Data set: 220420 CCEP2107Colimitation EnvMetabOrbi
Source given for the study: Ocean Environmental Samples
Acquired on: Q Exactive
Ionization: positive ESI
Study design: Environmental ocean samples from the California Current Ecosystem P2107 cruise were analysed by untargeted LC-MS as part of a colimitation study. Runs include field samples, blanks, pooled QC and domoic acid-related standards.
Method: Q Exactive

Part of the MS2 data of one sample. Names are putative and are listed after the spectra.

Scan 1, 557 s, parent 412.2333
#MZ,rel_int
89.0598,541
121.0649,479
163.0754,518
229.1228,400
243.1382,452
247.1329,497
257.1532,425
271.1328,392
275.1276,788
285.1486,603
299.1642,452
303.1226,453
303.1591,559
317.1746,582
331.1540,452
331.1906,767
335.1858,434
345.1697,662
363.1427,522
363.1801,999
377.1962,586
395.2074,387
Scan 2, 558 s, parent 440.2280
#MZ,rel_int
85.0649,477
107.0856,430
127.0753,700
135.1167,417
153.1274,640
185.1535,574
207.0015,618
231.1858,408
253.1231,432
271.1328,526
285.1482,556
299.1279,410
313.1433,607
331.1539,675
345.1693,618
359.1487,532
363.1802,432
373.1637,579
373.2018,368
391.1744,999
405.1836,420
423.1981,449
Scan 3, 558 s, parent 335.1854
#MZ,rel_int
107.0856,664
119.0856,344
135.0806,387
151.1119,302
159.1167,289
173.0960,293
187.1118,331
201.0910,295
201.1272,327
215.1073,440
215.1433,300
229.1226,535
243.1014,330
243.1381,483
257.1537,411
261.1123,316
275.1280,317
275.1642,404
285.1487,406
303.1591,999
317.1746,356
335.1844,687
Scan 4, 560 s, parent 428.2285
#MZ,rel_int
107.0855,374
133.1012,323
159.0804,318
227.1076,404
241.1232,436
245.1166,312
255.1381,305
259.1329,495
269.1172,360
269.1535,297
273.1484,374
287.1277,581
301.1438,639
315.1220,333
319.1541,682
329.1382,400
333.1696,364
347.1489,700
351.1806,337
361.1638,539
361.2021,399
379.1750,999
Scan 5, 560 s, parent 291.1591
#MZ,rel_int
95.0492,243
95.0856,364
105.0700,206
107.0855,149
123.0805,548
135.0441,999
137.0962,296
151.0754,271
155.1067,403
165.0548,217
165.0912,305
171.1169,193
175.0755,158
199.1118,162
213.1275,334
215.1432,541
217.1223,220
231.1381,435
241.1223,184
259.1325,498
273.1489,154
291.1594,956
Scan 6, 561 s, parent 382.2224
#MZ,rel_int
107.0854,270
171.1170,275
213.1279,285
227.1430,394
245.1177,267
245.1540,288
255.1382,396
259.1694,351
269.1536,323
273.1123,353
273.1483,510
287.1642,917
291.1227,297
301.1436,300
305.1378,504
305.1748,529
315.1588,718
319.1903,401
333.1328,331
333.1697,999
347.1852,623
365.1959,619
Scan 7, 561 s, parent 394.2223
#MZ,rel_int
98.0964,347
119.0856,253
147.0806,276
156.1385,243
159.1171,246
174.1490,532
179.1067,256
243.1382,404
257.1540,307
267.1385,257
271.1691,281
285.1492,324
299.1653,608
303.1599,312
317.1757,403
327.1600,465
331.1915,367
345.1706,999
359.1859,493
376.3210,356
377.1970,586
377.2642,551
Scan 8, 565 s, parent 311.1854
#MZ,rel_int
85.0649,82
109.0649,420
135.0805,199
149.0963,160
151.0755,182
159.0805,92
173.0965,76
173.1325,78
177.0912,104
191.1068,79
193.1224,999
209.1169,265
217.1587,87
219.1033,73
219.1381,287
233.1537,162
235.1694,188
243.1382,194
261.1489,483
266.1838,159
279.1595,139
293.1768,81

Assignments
1 (412.2333): Likely formula C21H30O7 ([M+NH4]+, ion C21H34NO7+).
2 (440.2280): Fragments: 391.1744 C21H27O7+, 127.0753 C7H11O2+. Ion formula C22H34NO8+; adduct and structure open. Confidence 1.00.
3 (335.1854): Ion formula C19H27O5+; adduct and structure open.
4 (428.2285): Fragment formulas: 379.1750 C20H27O7+, 361.1638 C20H25O6+, 347.1489 C19H23O6+, 319.1541 C18H23O5+, 301.1438 C18H21O4+, 227.1076 C15H15O2+. Likely formula C21H30O8 ([M+NH4]+, ion C21H34NO8+). Confidence 0.96.
5 (291.1591): Ion formula C17H23O4+; adduct and structure open.
6 (382.2224): Assigned ions: 347.1852 C20H27O5+, 333.1697 C19H25O5+, 315.1588 C19H23O4+, 287.1642 C18H23O3+. Likely formula C20H28O6 ([M+NH4]+, ion C20H32NO6+). Confidence 0.94.
7 (394.2223): Ion formula C21H32NO6+; adduct and structure open.
8 (311.1854): Fragments: 261.1489 C16H21O3+, 193.1224 C12H17O2+, 109.0649 C7H9O+. Ion formula C17H27O5+; adduct and structure open. Confidence 1.00.
